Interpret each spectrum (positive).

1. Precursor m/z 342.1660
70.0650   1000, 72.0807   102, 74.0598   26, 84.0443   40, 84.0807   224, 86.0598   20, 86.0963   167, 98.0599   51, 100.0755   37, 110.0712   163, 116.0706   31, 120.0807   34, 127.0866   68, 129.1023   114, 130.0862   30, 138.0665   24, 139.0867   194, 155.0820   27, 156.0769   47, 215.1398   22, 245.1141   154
Likely formula C15H23N3O6 ([M+H]+, ion C15H24N3O6+). Confidence 0.93. tR 2.3 min.
Peak formulas, by exact mass: m/z 70.0650 C4H8N+; m/z 72.0807 C4H10N+; m/z 84.0443 C4H6NO+; m/z 84.0807 C5H10N+; m/z 86.0963 C5H12N+; m/z 98.0599 C5H8NO+; m/z 110.0712 C5H8N3+; m/z 127.0866 C6H11N2O+; m/z 129.1023 C6H13N2O+; m/z 139.0867 C7H11N2O+; m/z 156.0769 C6H10N3O2+ (loss of C9H14O4); m/z 245.1141 C10H17N2O5+ (loss of C5H7NO)

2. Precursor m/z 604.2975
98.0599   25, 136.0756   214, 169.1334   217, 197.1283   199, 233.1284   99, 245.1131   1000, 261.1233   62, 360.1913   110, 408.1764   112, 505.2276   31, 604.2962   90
Likely formula C29H41N5O9 ([M+H]+, ion C29H42N5O9+). Likely class: Polypeptides. Confidence 1.00. tR 3.0 min.
Structure candidates for C29H41N5O9 [M+H]+, most likely first: CC(C)C(N)C(=O)N1CCCC1C(=O)NC(Cc1ccc(O)cc1)C(=O)N1CCCC1C(=O)NC(CCC(=O)O)C(=O)O (in silico) (0.22); not listed (0.78)
Peak formulas, by exact mass: m/z 136.0756 C8H10NO+; m/z 169.1334 C9H17N2O+; m/z 197.1283 C10H17N2O2+; m/z 233.1284 C13H17N2O2+; m/z 245.1131 C10H17N2O5+; m/z 261.1233 C14H17N2O3+; m/z 360.1913 C19H26N3O4+; m/z 408.1764 C19H26N3O7+ (loss of C10H16N2O2); m/z 604.2962 C29H42N5O9+ precursor

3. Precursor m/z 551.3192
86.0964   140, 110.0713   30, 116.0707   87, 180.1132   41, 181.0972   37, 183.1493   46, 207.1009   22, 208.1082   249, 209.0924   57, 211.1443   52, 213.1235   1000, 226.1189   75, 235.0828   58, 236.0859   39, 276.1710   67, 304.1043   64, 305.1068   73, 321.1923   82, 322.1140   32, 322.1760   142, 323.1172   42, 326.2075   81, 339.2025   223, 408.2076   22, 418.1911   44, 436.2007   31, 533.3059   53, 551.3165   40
Likely formula C26H42N6O7 ([M+H]+, ion C26H43N6O7+). Confidence 0.96. tR 2.8 min.
Structure candidates for C26H42N6O7 [M+H]+, most likely first: CC(C)CC(NC(=O)C1CCCN1C(=O)C(N)CCC(N)=O)C(=O)N1CCCC1C(=O)N1CCCC1C(=O)O (in silico) (0.08); CCC(C)C(NC(=O)C(CCC(N)=O)NC(=O)C1CCCN1)C(=O)N1CCCC1C(=O)N1CCCC1C(=O)O (in silico) (0.03); CCC(C)C(NC(=O)C1CCCN1C(=O)C(N)CCC(N)=O)C(=O)N1CCCC1C(=O)N1CCCC1C(=O)O (in silico) (0.03); not listed (0.86)
Peak formulas, by exact mass: m/z 86.0964 C5H12N+; m/z 116.0707 C5H10NO2+; m/z 180.1132 C9H14N3O+; m/z 183.1493 C10H19N2O+; m/z 208.1082 C10H14N3O2+; m/z 209.0924 C10H13N2O3+; m/z 211.1443 C11H19N2O2+; m/z 213.1235 C10H17N2O3+; m/z 226.1189 C10H16N3O3+; m/z 235.0828 C10H11N4O3+; m/z 276.1710 C15H22N3O2+; m/z 304.1043 C13H14N5O4+; m/z 321.1923 C16H25N4O3+; m/z 322.1760 C16H24N3O4+; m/z 326.2075 C16H28N3O4+; m/z 339.2025 C16H27N4O4+; m/z 533.3059 C26H41N6O6+ (loss of H2O); m/z 551.3165 C26H43N6O7+ precursor

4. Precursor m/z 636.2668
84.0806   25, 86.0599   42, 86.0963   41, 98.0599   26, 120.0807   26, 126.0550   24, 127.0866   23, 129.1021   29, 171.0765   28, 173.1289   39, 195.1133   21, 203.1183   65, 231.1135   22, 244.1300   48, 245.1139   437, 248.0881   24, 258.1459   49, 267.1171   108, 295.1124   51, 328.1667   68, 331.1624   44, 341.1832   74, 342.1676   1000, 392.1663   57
No annotation. tR 2.8 min.

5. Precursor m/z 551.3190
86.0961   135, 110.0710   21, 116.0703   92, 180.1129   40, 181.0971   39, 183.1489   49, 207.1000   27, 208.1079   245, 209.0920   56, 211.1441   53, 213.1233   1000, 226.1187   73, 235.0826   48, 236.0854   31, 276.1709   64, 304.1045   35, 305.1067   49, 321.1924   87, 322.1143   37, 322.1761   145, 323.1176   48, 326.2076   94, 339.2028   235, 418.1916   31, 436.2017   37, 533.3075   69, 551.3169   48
Likely formula C26H42N6O7 ([M+H]+, ion C26H43N6O7+). Confidence 0.97. tR 2.9 min.
Structure candidates for C26H42N6O7 [M+H]+, most likely first: CC(C)CC(NC(=O)C1CCCN1C(=O)C(N)CCC(N)=O)C(=O)N1CCCC1C(=O)N1CCCC1C(=O)O (in silico) (0.08); CCC(C)C(NC(=O)C(CCC(N)=O)NC(=O)C1CCCN1)C(=O)N1CCCC1C(=O)N1CCCC1C(=O)O (in silico) (0.03); CCC(C)C(NC(=O)C1CCCN1C(=O)C(N)CCC(N)=O)C(=O)N1CCCC1C(=O)N1CCCC1C(=O)O (in silico) (0.03); not listed (0.86)
Peak formulas, by exact mass: m/z 86.0961 C5H12N+; m/z 116.0703 C5H10NO2+; m/z 180.1129 C9H14N3O+; m/z 183.1489 C10H19N2O+; m/z 208.1079 C10H14N3O2+; m/z 209.0920 C10H13N2O3+; m/z 211.1441 C11H19N2O2+; m/z 213.1233 C10H17N2O3+; m/z 226.1187 C10H16N3O3+; m/z 235.0826 C10H11N4O3+; m/z 276.1709 C15H22N3O2+; m/z 321.1924 C16H25N4O3+; m/z 322.1761 C16H24N3O4+; m/z 326.2076 C16H28N3O4+; m/z 339.2028 C16H27N4O4+; m/z 533.3075 C26H41N6O6+ (loss of H2O); m/z 551.3169 C26H43N6O7+ precursor

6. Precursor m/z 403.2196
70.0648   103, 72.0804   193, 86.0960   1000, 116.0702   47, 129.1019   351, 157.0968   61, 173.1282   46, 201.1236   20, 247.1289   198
Likely formula C17H30N4O7 ([M+H]+, ion C17H31N4O7+). Confidence 0.96. tR 2.9 min.
Structure candidates for C17H30N4O7 [M+H]+, most likely first: CC(C)CC(NC(=O)C(NC(=O)CN)C(C)C)C(=O)NC(CC(=O)O)C(=O)O (in silico) (0.18); CCC(C)C(NC(=O)C(NC(=O)CN)C(C)C)C(=O)NC(CC(=O)O)C(=O)O (in silico) (0.03); not listed (0.79)
Peak formulas, by exact mass: m/z 70.0648 C4H8N+; m/z 72.0804 C4H10N+; m/z 86.0960 C5H12N+; m/z 116.0702 C5H10NO2+; m/z 129.1019 C6H13N2O+; m/z 157.0968 C7H13N2O2+; m/z 173.1282 C8H17N2O2+; m/z 247.1289 C10H19N2O5+ (loss of C7H12N2O2)

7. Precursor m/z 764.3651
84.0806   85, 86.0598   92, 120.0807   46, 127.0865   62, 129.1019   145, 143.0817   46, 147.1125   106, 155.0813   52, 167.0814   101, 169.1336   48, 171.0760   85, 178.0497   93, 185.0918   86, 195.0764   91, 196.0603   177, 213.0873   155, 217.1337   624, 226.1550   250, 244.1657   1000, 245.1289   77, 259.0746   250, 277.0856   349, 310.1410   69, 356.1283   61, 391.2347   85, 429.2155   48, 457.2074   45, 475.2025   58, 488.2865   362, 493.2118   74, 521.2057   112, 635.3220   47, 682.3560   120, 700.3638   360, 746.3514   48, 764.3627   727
Likely formula C35H53N7O10S ([M+H]+, ion C35H54N7O10S+). Likely class: Polypeptides. Confidence 0.94. tR 2.7 min.
Structure candidates for C35H53N7O10S [M+H]+, most likely first: CS(=O)CCC(NC(=O)C(N)CCC(=O)O)C(=O)N1CCCC1C(=O)NC(Cc1ccccc1)C(=O)N1CCCC1C(=O)NC(CCCCN)C(=O)O (in silico) (0.23); not listed (0.77)
Peak formulas, by exact mass: m/z 84.0806 C5H10N+; m/z 86.0598 C4H8NO+; m/z 120.0807 C8H10N+; m/z 127.0865 C6H11N2O+; m/z 129.1019 C6H13N2O+; m/z 143.0817 C6H11N2O2+; m/z 147.1125 C6H15N2O2+; m/z 155.0813 C7H11N2O2+; m/z 167.0814 C8H11N2O2+; m/z 169.1336 C9H17N2O+; m/z 171.0760 C7H11N2O3+; m/z 185.0918 C8H13N2O3+; m/z 195.0764 C9H11N2O3+; m/z 217.1337 C13H17N2O+; m/z 226.1550 C11H20N3O2+; m/z 244.1657 C11H22N3O3+; m/z 245.1289 C14H17N2O2+; m/z 391.2347 C20H31N4O4+; m/z 521.2057 C24H33N4O7S+; m/z 635.3220 C30H47N6O7S+ (loss of C5H7NO3); m/z 700.3638 C34H50N7O9+ (loss of CH4OS); m/z 746.3514 C35H52N7O9S+ (loss of H2O); m/z 764.3627 C35H54N7O10S+ precursor

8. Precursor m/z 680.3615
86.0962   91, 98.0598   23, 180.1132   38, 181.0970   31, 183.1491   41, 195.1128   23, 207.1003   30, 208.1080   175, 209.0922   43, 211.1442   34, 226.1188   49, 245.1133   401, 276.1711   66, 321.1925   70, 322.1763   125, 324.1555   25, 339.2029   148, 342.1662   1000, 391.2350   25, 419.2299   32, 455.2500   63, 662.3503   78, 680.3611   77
Likely formula C31H49N7O10 ([M+H]+, ion C31H50N7O10+). Confidence 0.99. tR 2.9 min.
Peak formulas, by exact mass: m/z 86.0962 C5H12N+; m/z 183.1491 C10H19N2O+; m/z 208.1080 C10H14N3O2+; m/z 209.0922 C10H13N2O3+; m/z 226.1188 C10H16N3O3+; m/z 276.1711 C15H22N3O2+; m/z 321.1925 C16H25N4O3+; m/z 339.2029 C16H27N4O4+; m/z 455.2500 C21H35N4O7+; m/z 662.3503 C31H48N7O9+ (loss of H2O); m/z 680.3611 C31H50N7O10+ precursor

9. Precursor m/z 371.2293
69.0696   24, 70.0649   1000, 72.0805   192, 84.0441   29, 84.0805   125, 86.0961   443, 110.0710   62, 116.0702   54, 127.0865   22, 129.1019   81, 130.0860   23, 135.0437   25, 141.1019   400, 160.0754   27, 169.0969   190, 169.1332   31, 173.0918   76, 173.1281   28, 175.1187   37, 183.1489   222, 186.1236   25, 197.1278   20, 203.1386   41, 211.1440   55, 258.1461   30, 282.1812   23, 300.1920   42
Likely formula C17H30N4O5 ([M+H]+, ion C17H31N4O5+). Confidence 0.98. tR 2.4 min.
Structure candidates for C17H30N4O5 [M+H]+, most likely first: CCC(C)C(NC(=O)C1CCCN1C(=O)C(C)N)C(=O)NC(C)C(=O)O (in silico) (0.19); not listed (0.81)
Peak formulas, by exact mass: m/z 70.0649 C4H8N+; m/z 72.0805 C4H10N+; m/z 84.0805 C5H10N+; m/z 86.0961 C5H12N+; m/z 110.0710 C5H8N3+; m/z 116.0702 C5H10NO2+; m/z 129.1019 C6H13N2O+; m/z 141.1019 C7H13N2O+; m/z 169.0969 C8H13N2O2+; m/z 173.0918 C7H13N2O3+ (loss of C10H18N2O2); m/z 183.1489 C10H19N2O+ (loss of C7H12N2O4); m/z 203.1386 C9H19N2O3+ (loss of C8H12N2O2); m/z 211.1440 C11H19N2O2+ (loss of C6H12N2O3); m/z 300.1920 C14H26N3O4+ (loss of C3H5NO)

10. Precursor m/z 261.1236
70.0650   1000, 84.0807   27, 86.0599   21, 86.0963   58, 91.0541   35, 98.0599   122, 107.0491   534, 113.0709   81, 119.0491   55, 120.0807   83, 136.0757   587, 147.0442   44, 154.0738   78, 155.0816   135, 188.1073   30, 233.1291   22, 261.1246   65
[M+H]+ of cyclo(tyrosyl-prolyl) (C14H16N2O3); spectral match. Oc1ccc(CC2N=C(O)C3CCCN3C2=O)cc1 Regioisomers cannot be ruled out by MS2. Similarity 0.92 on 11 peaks. tR 2.7 min.
Peak formulas, by exact mass: m/z 70.0650 C4H8N+ pyrrolinium (proline/pyrrolidine immonium); m/z 98.0599 C5H8NO+ (loss of C9H9NO2); m/z 107.0491 C7H7O+ hydroxybenzyl; m/z 113.0709 C5H9N2O+ (loss of C9H8O2); m/z 119.0491 C8H7O+ (loss of C6H10N2O2); m/z 136.0757 C8H10NO+ tyrosine immonium; m/z 147.0442 C9H7O2+ (loss of C5H10N2O); m/z 155.0816 C7H11N2O2+ (loss of C7H6O); m/z 188.1073 C12H14NO+ (loss of C2H3NO2); m/z 233.1291 C13H17N2O2+ (loss of CO); m/z 261.1246 C14H17N2O3+ precursor

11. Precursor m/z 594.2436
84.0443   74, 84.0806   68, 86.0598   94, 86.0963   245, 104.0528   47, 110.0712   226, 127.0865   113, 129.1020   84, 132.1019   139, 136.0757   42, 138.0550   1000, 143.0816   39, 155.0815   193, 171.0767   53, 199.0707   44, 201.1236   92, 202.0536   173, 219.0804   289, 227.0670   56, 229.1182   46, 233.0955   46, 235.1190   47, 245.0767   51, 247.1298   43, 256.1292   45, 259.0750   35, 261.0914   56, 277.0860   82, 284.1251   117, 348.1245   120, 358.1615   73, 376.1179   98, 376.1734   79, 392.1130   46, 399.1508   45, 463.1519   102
Likely formula C23H39N5O11S ([M+H]+, ion C23H40N5O11S+). Confidence 0.92. tR 2.6 min.
Peak formulas, by exact mass: m/z 84.0443 C4H6NO+; m/z 84.0806 C5H10N+; m/z 86.0598 C4H8NO+; m/z 86.0963 C5H12N+; m/z 104.0528 C4H10NS+; m/z 110.0712 C5H8N3+; m/z 127.0865 C6H11N2O+; m/z 129.1020 C6H13N2O+; m/z 132.1019 C6H14NO2+; m/z 136.0757 C8H10NO+; m/z 138.0550 C7H8NO2+; m/z 155.0815 C7H11N2O2+; m/z 171.0767 C7H11N2O3+; m/z 199.0707 C8H11N2O4+; m/z 201.1236 C9H17N2O3+; m/z 202.0536 C8H12NO3S+; m/z 227.0670 C9H11N2O5+; m/z 229.1182 C10H17N2O4+; m/z 235.1190 C11H15N4O2+; m/z 245.0767 C9H13N2O6+; m/z 247.1298 C10H19N2O5+; m/z 256.1292 C11H18N3O4+; m/z 348.1245 C9H22N3O11+; m/z 358.1615 C15H24N3O7+; m/z 376.1179 C14H22N3O7S+; m/z 376.1734 C12H30N3O8S+; m/z 392.1130 C14H22N3O8S+; m/z 399.1508 C16H23N4O8+ (loss of C7H17NO3S)

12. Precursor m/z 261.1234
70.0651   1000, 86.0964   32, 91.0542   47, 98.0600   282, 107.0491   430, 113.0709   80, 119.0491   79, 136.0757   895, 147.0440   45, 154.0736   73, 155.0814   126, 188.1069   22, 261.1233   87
Level 2: cyclo(tyrosyl-prolyl) | C14H16N2O3 | [M+H]+ | C1CCC2C(O)=NC(Cc3ccc(O)cc3)C(=O)N12. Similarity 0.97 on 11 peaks. tR 2.8 min.
Peak formulas, by exact mass: m/z 70.0651 C4H8N+ pyrrolinium (proline/pyrrolidine immonium); m/z 98.0600 C5H8NO+ (loss of C9H9NO2); m/z 107.0491 C7H7O+ hydroxybenzyl; m/z 113.0709 C5H9N2O+ (loss of C9H8O2); m/z 119.0491 C8H7O+ (loss of C6H10N2O2); m/z 136.0757 C8H10NO+ tyrosine immonium; m/z 147.0440 C9H7O2+ (loss of C5H10N2O); m/z 155.0814 C7H11N2O2+ (loss of C7H6O); m/z 188.1069 C12H14NO+ (loss of C2H3NO2); m/z 261.1233 C14H17N2O3+ precursor

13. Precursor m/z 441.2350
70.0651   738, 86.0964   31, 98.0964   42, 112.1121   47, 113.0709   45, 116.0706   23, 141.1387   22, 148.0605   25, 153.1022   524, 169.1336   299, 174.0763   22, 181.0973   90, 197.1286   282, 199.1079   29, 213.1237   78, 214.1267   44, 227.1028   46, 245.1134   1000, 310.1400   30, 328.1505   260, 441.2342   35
Likely formula C20H32N4O7 ([M+H]+, ion C20H33N4O7+). Confidence 0.99. tR 2.7 min.
Peak formulas, by exact mass: m/z 70.0651 C4H8N+; m/z 98.0964 C6H12N+; m/z 112.1121 C7H14N+; m/z 113.0709 C5H9N2O+; m/z 153.1022 C8H13N2O+; m/z 169.1336 C9H17N2O+; m/z 181.0973 C9H13N2O2+; m/z 197.1286 C10H17N2O2+; m/z 213.1237 C10H17N2O3+; m/z 227.1028 C10H15N2O4+; m/z 245.1134 C10H17N2O5+ (loss of C10H16N2O2); m/z 328.1505 C14H22N3O6+ (loss of C6H11NO); m/z 441.2342 C20H33N4O7+ precursor

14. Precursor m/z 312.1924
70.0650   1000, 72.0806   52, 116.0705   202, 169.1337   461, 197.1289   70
Likely formula C15H25N3O4 ([M+H]+, ion C15H26N3O4+). Confidence 1.00. tR 2.2 min.
Structure candidates for C15H25N3O4 [M+H]+, most likely first: Pro-Val-Pro, CC(C)C(NC(=O)C1CCCN1)C(=O)N1CCCC1C(=O)O (0.51); Val-pro-pro, CC(C)C(N)C(=O)N1CCCC1C(=O)N1CCCC1C(=O)O (0.06); not listed (0.43)
Peak formulas, by exact mass: m/z 70.0650 C4H8N+; m/z 72.0806 C4H10N+; m/z 116.0705 C5H10NO2+ (loss of C10H16N2O2); m/z 169.1337 C9H17N2O+ (loss of C6H9NO3); m/z 197.1289 C10H17N2O2+ (loss of C5H9NO2)

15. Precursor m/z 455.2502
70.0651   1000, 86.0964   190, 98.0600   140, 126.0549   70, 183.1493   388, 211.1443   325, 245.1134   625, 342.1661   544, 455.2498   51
Likely formula C21H34N4O7 ([M+H]+, ion C21H35N4O7+). Confidence 1.00. tR 2.3 min.
Structure candidates for C21H34N4O7 [M+H]+, most likely first: CC(C)CC(N)C(=O)N1CCCC1C(=O)N1CCCC1C(=O)NC(CCC(=O)O)C(=O)O (in silico) (0.09); CCC(C)C(N)C(=O)N1CCCC1C(=O)N1CCCC1C(=O)NC(CCC(=O)O)C(=O)O (in silico) (0.09); not listed (0.82)
Peak formulas, by exact mass: m/z 70.0651 C4H8N+; m/z 86.0964 C5H12N+; m/z 98.0600 C5H8NO+; m/z 126.0549 C6H8NO2+; m/z 183.1493 C10H19N2O+; m/z 211.1443 C11H19N2O2+; m/z 245.1134 C10H17N2O5+; m/z 342.1661 C15H24N3O6+ (loss of C6H11NO); m/z 455.2498 C21H35N4O7+ precursor

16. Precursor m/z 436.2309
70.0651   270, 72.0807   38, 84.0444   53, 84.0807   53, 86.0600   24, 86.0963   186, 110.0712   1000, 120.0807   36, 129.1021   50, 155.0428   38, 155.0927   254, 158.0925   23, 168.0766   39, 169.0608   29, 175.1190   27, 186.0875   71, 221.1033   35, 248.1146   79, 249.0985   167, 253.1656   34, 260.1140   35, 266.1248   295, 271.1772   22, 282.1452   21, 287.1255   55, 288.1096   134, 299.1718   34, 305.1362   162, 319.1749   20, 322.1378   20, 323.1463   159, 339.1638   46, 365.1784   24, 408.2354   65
Likely formula C19H29N7O5 ([M+H]+, ion C19H30N7O5+). Confidence 0.95. tR 2.3 min.
Peak formulas, by exact mass: m/z 70.0651 C4H8N+; m/z 84.0444 C4H6NO+; m/z 84.0807 C5H10N+; m/z 86.0963 C5H12N+; m/z 110.0712 C5H8N3+; m/z 129.1021 C6H13N2O+; m/z 155.0927 C6H11N4O+; m/z 186.0875 C7H12N3O3+; m/z 248.1146 C11H14N5O2+ (loss of C8H16N2O3); m/z 249.0985 C11H13N4O3+ (loss of C8H17N3O2); m/z 266.1248 C11H16N5O3+ (loss of C8H14N2O2); m/z 287.1255 C13H15N6O2+ (loss of C6H15NO3); m/z 288.1096 C13H14N5O3+ (loss of C6H16N2O2); m/z 305.1362 C13H17N6O3+ (loss of C6H13NO2); m/z 323.1463 C13H19N6O4+ (loss of C6H11NO); m/z 408.2354 C18H30N7O4+ (loss of CO)

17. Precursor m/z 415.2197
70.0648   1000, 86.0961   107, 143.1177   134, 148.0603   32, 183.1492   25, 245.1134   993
Likely formula C18H30N4O7 ([M+H]+, ion C18H31N4O7+). Likely class: Polypeptides. Confidence 0.99. tR 2.7 min.
Peak formulas, by exact mass: m/z 70.0648 C4H8N+; m/z 86.0961 C5H12N+; m/z 143.1177 C7H15N2O+; m/z 245.1134 C10H17N2O5+ (loss of C8H14N2O2)

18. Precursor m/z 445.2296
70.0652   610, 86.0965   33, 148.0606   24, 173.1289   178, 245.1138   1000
Likely formula C19H32N4O8 ([M+H]+, ion C19H33N4O8+). Confidence 0.97. tR 2.5 min.
Peak formulas, by exact mass: m/z 70.0652 C4H8N+; m/z 173.1289 C8H17N2O2+; m/z 245.1138 C10H17N2O5+

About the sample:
Organism: Burkholderia
MS platform: Orbitrap ID-X
Extract: XAD resin
Method: Orbitrap ID-X LC-MS/MS
Medium: M20
Dataset: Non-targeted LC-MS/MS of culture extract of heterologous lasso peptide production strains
